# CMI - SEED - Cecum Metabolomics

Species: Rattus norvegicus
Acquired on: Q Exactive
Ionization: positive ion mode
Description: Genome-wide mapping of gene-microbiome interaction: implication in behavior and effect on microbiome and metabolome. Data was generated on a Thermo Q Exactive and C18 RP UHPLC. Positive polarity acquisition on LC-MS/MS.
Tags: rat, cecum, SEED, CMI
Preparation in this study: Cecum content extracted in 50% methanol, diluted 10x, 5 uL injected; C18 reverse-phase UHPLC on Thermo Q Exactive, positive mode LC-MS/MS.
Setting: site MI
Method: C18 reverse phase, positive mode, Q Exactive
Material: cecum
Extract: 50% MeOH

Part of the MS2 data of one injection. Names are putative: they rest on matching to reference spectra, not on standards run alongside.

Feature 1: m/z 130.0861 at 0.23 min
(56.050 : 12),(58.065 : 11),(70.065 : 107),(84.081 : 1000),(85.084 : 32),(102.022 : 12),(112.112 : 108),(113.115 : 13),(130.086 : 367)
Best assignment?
Likely formula C6H11NO2 ([M+H]+, ion C6H12NO2+). Likely class: Carboxylic acids and derivatives.
Peaks: 70.065 = C4H8N+ | 84.081 = C5H10N+ | 130.086 = precursor
Ranked candidates for C6H11NO2 [M+H]+: Pipecolic acid, O=C(O)C1CCCCN1, p=35% | N-Methyl-L-proline, CN1CCCC1C(=O)O, p=4% | something else, p=61%

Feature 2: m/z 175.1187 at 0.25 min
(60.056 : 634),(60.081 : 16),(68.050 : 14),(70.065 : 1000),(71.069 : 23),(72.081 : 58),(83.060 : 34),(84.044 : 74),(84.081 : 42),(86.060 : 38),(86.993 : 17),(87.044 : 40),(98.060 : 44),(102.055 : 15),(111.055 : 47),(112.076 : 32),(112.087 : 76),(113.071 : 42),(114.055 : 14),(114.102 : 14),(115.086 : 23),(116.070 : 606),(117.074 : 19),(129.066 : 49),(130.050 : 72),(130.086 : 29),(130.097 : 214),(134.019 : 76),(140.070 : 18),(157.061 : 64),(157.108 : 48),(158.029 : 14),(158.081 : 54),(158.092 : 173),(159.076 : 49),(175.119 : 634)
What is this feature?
Putatively Arginine (C6H14N4O2, [M+H]+): C(CCNC(=N)N)C(N)C(=O)O.
Peaks: 70.065 = C4H8N+ | 72.081 = C4H10N+ | 112.087 = C5H10N3+ | 113.071 = C5H9N2O+ | 114.102 = C5H12N3+ | 115.086 = C5H11N2O+ | 116.070 = C5H10NO2+ | 130.097 = C5H12N3O+ | 157.108 = C6H13N4O+ | 158.092 = C6H12N3O2+ | 175.119 = precursor

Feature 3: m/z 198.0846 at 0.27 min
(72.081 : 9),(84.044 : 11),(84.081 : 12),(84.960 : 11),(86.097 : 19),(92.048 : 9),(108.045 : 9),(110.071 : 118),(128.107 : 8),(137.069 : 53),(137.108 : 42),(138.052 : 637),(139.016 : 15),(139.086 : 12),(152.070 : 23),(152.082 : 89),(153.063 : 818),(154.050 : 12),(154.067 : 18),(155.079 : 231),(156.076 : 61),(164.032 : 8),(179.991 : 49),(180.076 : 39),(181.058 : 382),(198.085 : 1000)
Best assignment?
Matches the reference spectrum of Citrulline. Formula C6H13N3O3, ion [M+Na]+, structure NC(=O)NCCCC(N)C(=O)O. No standard was run, so an isomer is possible.
Peaks: 92.048 = C4H7NNa+ | 137.069 = C5H10N2NaO+ | 138.052 = C5H9NNaO2+ | 153.063 = C5H10N2NaO2+ | 155.079 = C5H12N2NaO2+ | 181.058 = C6H10N2NaO3+ | 198.085 = precursor

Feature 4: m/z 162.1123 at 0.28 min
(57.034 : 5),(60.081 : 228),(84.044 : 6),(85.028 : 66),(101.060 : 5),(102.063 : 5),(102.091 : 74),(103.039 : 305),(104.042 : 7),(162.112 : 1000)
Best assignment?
The ion is C7H16NO3+.
Peaks: 60.081 = C3H10N+ | 85.028 = C4H5O2+ | 102.091 = C5H12NO+ | 103.039 = C4H7O3+ | 162.112 = precursor

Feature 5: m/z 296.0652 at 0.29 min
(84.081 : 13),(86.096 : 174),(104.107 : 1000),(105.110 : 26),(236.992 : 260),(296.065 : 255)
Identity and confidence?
C8H20NO6P, seen as [M+K]+; assigned to Glycero-3-phosphocholine, C[N+](C)(C)CCOP(=O)([O-])OCC(O)CO. Likely class: Glycerophospholipids.
Peaks: 86.096 = C5H12N+ | 104.107 = C5H14NO+ choline | 236.992 = C5H11KO6P+ | 296.065 = precursor
Ranked candidates for C8H20NO6P [M+K]+: Glycero-3-phosphocholine, C[N+](C)(C)CCOP(=O)([O-])OCC(O)CO, p=95% | something else, p=5%

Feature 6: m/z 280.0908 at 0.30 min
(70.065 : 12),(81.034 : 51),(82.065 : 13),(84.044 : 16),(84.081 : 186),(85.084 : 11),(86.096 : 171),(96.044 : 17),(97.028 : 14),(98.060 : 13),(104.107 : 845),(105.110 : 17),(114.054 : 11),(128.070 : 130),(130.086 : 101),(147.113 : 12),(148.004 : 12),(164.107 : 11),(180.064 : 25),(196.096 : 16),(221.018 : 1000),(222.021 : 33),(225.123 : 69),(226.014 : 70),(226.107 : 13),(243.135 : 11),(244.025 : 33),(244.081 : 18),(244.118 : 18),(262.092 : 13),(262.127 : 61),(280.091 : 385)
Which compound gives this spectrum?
C8H20NO6P, seen as [M+Na]+; assigned to Glycero-3-phosphocholine, C[N+](C)(C)CCOP(=O)([O-])OCC(O)CO.
Peaks: 81.034 = C5H5O+ | 84.081 = C5H10N+ | 86.096 = C5H12N+ | 104.107 = C5H14NO+ choline | 128.070 = C6H10NO2+ | 130.086 = C6H12NO2+ | 221.018 = C5H11NaO6P+ | 280.091 = precursor
Ranked candidates for C8H20NO6P [M+Na]+: Glycero-3-phosphocholine, C[N+](C)(C)CCOP(=O)([O-])OCC(O)CO, p=94% | something else, p=6%

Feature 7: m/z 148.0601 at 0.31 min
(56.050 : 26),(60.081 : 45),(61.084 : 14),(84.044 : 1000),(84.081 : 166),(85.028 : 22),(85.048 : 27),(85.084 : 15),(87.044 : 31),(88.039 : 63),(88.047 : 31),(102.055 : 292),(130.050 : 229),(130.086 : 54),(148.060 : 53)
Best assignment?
[M+H]+, C5H9NO4, NC(CCC(=O)O)C(=O)O, glutamic acid [level 2].
Peaks: 56.050 = C3H6N+ | 84.044 = C4H6NO+ | 85.028 = C4H5O2+ | 102.055 = C4H8NO2+ | 130.050 = C5H8NO3+ | 148.060 = precursor

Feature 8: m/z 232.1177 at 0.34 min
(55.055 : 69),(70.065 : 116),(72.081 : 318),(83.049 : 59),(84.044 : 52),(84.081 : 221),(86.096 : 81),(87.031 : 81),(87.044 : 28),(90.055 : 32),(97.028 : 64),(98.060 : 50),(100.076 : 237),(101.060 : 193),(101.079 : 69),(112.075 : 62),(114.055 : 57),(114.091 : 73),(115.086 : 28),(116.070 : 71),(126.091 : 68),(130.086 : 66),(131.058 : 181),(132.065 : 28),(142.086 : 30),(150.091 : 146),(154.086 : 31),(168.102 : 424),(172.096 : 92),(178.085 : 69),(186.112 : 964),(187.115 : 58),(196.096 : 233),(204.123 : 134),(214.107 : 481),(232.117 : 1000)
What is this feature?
The ion is C10H18NO5+. Likely class: Carboxylic acids and derivatives.
Peaks: 55.055 = C4H7+ | 70.065 = C4H8N+ | 72.081 = C4H10N+ | 83.049 = C5H7O+ | 84.044 = C4H6NO+ | 84.081 = C5H10N+ | 86.096 = C5H12N+ | 97.028 = C5H5O2+ | 98.060 = C5H8NO+ | 100.076 = C5H10NO+ | 101.060 = C5H9O2+ | 112.075 = C6H10NO+ | 114.055 = C5H8NO2+ | 114.091 = C6H12NO+ | 116.070 = C5H10NO2+ | 126.091 = C7H12NO+ | 130.086 = C6H12NO2+ | 150.091 = C9H12NO+ | 168.102 = C9H14NO2+ | 172.096 = C8H14NO3+ | 178.085 = C10H12NO2+ | 186.112 = C9H16NO3+ | 196.096 = C10H14NO3+ | 204.123 = C9H18NO4+ | 214.107 = C10H16NO4+ | 232.117 = precursor

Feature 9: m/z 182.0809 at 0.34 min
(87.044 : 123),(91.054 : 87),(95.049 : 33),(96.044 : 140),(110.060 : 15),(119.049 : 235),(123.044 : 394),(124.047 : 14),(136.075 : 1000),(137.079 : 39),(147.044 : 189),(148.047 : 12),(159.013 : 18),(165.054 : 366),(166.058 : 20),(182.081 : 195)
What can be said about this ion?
Neutral formula C9H11NO3 ([M+H]+); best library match Tyrosine, SMILES NC(Cc1ccc(O)cc1)C(=O)O. A positional isomer or stereoisomer could give the same spectrum. Class: Organic acids and derivatives > Carboxylic acids and derivatives.
Peaks: 91.054 = C7H7+ | 95.049 = C6H7O+ | 119.049 = C8H7O+ | 123.044 = C7H7O2+ | 136.075 = C8H10NO+ | 147.044 = C9H7O2+ | 165.054 = C9H9O3+ | 182.081 = precursor

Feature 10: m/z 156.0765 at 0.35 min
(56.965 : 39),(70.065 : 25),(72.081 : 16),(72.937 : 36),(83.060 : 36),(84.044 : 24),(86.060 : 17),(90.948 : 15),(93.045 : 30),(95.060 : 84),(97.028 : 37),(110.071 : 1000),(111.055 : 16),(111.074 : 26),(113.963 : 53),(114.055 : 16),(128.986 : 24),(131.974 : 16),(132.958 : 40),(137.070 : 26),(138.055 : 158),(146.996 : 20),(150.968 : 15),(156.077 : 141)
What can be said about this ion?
C6H9N3O2, seen as [M+H]+; assigned to histidine, NC(Cc1c[nH]cn1)C(=O)O. Likely class: Carboxylic acids and derivatives.
Peaks: 95.060 = C5H7N2+ | 110.071 = C5H8N3+ histidine immonium | 156.077 = precursor
Ranked candidates for C6H9N3O2 [M+H]+: histidine, NC(Cc1c[nH]cn1)C(=O)O, p=94% | something else, p=6%

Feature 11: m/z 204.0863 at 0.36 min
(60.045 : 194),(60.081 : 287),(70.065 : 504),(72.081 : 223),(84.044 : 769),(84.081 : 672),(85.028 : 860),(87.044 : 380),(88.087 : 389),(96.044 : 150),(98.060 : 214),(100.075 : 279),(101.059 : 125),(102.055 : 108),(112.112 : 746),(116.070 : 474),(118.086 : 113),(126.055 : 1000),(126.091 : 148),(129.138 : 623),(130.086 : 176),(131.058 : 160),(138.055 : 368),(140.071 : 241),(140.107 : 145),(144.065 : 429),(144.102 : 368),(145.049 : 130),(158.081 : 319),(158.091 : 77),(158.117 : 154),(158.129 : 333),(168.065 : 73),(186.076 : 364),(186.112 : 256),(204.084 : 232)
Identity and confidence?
The ion is C8H14NO5+.
Peaks: 60.045 = C2H6NO+ | 60.081 = C3H10N+ | 70.065 = C4H8N+ | 72.081 = C4H10N+ | 84.044 = C4H6NO+ | 84.081 = C5H10N+ | 85.028 = C4H5O2+ | 87.044 = C4H7O2+ | 96.044 = C5H6NO+ | 98.060 = C5H8NO+ | 100.075 = C5H10NO+ | 101.059 = C5H9O2+ | 102.055 = C4H8NO2+ | 116.070 = C5H10NO2+ | 118.086 = C5H12NO2+ | 126.055 = C6H8NO2+ | 126.091 = C7H12NO+ | 130.086 = C6H12NO2+ | 138.055 = C7H8NO2+ | 140.071 = C7H10NO2+ | 144.065 = C6H10NO3+ | 145.049 = C6H9O4+ | 158.081 = C7H12NO3+ | 168.065 = C8H10NO3+ | 186.076 = C8H12NO4+

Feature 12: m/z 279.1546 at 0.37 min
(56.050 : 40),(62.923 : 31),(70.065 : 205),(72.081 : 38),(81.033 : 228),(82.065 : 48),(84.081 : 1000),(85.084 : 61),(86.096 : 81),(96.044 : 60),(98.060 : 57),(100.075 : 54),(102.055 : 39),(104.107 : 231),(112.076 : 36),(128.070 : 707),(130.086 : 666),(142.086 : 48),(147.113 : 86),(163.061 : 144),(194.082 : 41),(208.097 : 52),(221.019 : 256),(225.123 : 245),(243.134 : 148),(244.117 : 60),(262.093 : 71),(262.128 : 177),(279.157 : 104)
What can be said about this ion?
Likely formula C11H22N2O6 ([M+H]+, ion C11H23N2O6+). Likely class: Carboxylic acids and derivatives.
Peaks: 56.050 = C3H6N+ | 70.065 = C4H8N+ | 81.033 = C5H5O+ | 82.065 = C5H8N+ | 84.081 = C5H10N+ | 86.096 = C5H12N+ | 96.044 = C5H6NO+ | 98.060 = C5H8NO+ | 100.075 = C5H10NO+ | 104.107 = C5H14NO+ | 128.070 = C6H10NO2+ | 130.086 = C6H12NO2+ | 142.086 = C7H12NO2+ | 147.113 = C6H15N2O2+ | 194.082 = C10H12NO3+ | 208.097 = C11H14NO3+ | 225.123 = C11H17N2O3+ | 243.134 = C11H19N2O4+ | 244.117 = C11H18NO5+ | 262.128 = C11H20NO6+ | 279.157 = precursor
Ranked candidates for C11H22N2O6 [M+H]+: NC(CCCCNCC(=O)C(O)C(O)CO)C(=O)O, p=40% | NC(CCCCNCC1(O)OCC(O)C1O)C(=O)O, p=23% | something else, p=37%

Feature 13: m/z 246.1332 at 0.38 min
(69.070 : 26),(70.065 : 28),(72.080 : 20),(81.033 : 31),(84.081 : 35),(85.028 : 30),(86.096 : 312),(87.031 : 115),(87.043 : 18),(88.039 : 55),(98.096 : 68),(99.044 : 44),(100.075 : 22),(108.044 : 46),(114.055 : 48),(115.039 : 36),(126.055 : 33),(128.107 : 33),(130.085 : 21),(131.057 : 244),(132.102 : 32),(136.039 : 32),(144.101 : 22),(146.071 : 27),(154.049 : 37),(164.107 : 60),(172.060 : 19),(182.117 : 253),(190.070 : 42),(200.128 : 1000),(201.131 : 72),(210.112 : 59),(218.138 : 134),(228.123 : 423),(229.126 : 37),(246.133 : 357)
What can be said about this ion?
The ion is C11H20NO5+. Likely class: Carboxylic acids and derivatives.
Peaks: 86.096 = C5H12N+ | 88.039 = C3H6NO2+ | 98.096 = C6H12N+ | 99.044 = C5H7O2+ | 108.044 = C6H6NO+ | 114.055 = C5H8NO2+ | 164.107 = C10H14NO+ | 182.117 = C10H16NO2+ | 190.070 = C7H12NO5+ | 200.128 = C10H18NO3+ | 210.112 = C11H16NO3+ | 218.138 = C10H20NO4+ | 228.123 = C11H18NO4+ | 246.133 = precursor

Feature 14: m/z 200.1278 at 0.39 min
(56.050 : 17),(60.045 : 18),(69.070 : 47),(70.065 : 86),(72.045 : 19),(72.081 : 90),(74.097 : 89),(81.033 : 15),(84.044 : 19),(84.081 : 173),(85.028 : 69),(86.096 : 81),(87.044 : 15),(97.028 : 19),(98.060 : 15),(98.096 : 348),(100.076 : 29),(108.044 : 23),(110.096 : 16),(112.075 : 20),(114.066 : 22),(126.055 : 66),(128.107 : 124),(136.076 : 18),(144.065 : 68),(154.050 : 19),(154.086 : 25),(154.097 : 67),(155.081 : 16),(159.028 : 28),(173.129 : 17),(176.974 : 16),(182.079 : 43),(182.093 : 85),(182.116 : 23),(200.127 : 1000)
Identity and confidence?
The ion is C10H18NO3+.
Peaks: 56.050 = C3H6N+ | 60.045 = C2H6NO+ | 69.070 = C5H9+ | 70.065 = C4H8N+ | 72.045 = C3H6NO+ | 72.081 = C4H10N+ | 74.097 = C4H12N+ | 81.033 = C5H5O+ | 84.044 = C4H6NO+ | 84.081 = C5H10N+ | 85.028 = C4H5O2+ | 86.096 = C5H12N+ | 87.044 = C4H7O2+ | 97.028 = C5H5O2+ | 98.060 = C5H8NO+ | 98.096 = C6H12N+ | 100.076 = C5H10NO+ | 108.044 = C6H6NO+ | 110.096 = C7H12N+ | 112.075 = C6H10NO+ | 126.055 = C6H8NO2+ | 128.107 = C7H14NO+ | 136.076 = C8H10NO+ | 144.065 = C6H10NO3+ | 154.086 = C8H12NO2+ | 182.093 = C10H14O3+• | 182.116 = C10H16NO2+ | 200.127 = precursor

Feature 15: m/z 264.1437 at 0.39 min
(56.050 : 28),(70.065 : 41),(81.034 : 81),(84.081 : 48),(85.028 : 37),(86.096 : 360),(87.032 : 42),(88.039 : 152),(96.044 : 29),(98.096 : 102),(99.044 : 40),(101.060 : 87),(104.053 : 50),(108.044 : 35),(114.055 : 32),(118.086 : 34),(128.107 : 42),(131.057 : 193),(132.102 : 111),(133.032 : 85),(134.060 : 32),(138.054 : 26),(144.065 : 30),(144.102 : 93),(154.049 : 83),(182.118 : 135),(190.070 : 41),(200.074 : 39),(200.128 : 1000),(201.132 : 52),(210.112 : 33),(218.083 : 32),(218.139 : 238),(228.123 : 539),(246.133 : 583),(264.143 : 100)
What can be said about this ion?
Likely formula C11H21NO6 ([M+H]+, ion C11H22NO6+). Likely class: Carboxylic acids and derivatives.
Peaks: 70.065 = C4H8N+ | 81.034 = C5H5O+ | 84.081 = C5H10N+ | 86.096 = C5H12N+ | 88.039 = C3H6NO2+ | 98.096 = C6H12N+ | 99.044 = C5H7O2+ | 101.060 = C5H9O2+ | 128.107 = C7H14NO+ | 132.102 = C6H14NO2+ | 144.102 = C7H14NO2+ | 182.118 = C10H16NO2+ | 190.070 = C7H12NO5+ | 200.128 = C10H18NO3+ | 218.139 = C10H20NO4+ | 228.123 = C11H18NO4+ | 246.133 = C11H20NO5+ | 264.143 = precursor
Ranked candidates for C11H21NO6 [M+H]+: CC(C)CC(NCC(=O)C(O)C(O)CO)C(=O)O, p=19% | CC(C)CC(NCC1(O)OCC(O)C1O)C(=O)O (in silico), p=6% | something else, p=75%

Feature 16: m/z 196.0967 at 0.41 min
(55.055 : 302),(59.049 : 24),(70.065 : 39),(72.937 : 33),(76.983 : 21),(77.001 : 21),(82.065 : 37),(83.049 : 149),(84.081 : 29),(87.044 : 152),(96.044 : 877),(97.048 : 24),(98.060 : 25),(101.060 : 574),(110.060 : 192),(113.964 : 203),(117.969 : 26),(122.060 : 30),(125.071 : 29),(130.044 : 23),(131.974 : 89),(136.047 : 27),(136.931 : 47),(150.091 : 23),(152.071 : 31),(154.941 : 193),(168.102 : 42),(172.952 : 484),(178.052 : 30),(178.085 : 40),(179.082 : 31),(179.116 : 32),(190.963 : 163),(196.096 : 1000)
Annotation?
The ion is C10H14NO3+.
Peaks: 55.055 = C4H7+ | 70.065 = C4H8N+ | 82.065 = C5H8N+ | 83.049 = C5H7O+ | 87.044 = C4H7O2+ | 96.044 = C5H6NO+ | 101.060 = C5H9O2+ | 110.060 = C6H8NO+ | 168.102 = C9H14NO2+ | 178.085 = C10H12NO2+ | 196.096 = precursor

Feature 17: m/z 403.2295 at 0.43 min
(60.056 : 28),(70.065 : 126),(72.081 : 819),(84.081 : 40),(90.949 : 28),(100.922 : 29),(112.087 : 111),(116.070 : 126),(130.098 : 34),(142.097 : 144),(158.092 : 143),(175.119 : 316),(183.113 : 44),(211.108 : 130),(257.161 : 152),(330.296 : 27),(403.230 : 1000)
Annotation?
Likely formula C16H30N6O6 ([M+H]+, ion C16H31N6O6+). Likely class: Polypeptides.
Peaks: 70.065 = C4H8N+ | 72.081 = C4H10N+ | 84.081 = C5H10N+ | 112.087 = C5H10N3+ | 116.070 = C5H10NO2+ | 130.098 = C5H12N3O+ | 142.097 = C6H12N3O+ | 158.092 = C6H12N3O2+ | 175.119 = C6H15N4O2+ | 183.113 = C9H15N2O2+ | 211.108 = C10H15N2O3+ | 257.161 = C11H21N4O3+ | 403.230 = precursor

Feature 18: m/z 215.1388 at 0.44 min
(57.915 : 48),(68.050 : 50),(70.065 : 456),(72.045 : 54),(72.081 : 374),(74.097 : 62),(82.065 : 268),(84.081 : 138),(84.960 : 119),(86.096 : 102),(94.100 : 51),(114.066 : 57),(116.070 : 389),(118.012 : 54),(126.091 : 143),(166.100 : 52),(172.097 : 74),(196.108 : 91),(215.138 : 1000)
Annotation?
Likely formula C10H18N2O3 ([M+H]+, ion C10H19N2O3+). Likely class: Carboxylic acids and derivatives.
Peaks: 68.050 = C4H6N+ | 70.065 = C4H8N+ | 72.045 = C3H6NO+ | 72.081 = C4H10N+ | 74.097 = C4H12N+ | 82.065 = C5H8N+ | 84.081 = C5H10N+ | 86.096 = C5H12N+ | 116.070 = C5H10NO2+ | 126.091 = C7H12NO+ | 172.097 = C8H14NO3+ | 215.138 = precursor
Ranked candidates for C10H18N2O3 [M+H]+: 1-(3-amino-2-methylbutanoyl)pyrrolidine-2-carboxylic acid, CC(N)C(C)C(=O)N1CCCC1C(=O)O, p=7% | H-Pro-Val-OH, CC(C)C(NC(=O)C1CCCN1)C(=O)O, p=7% | something else, p=86%
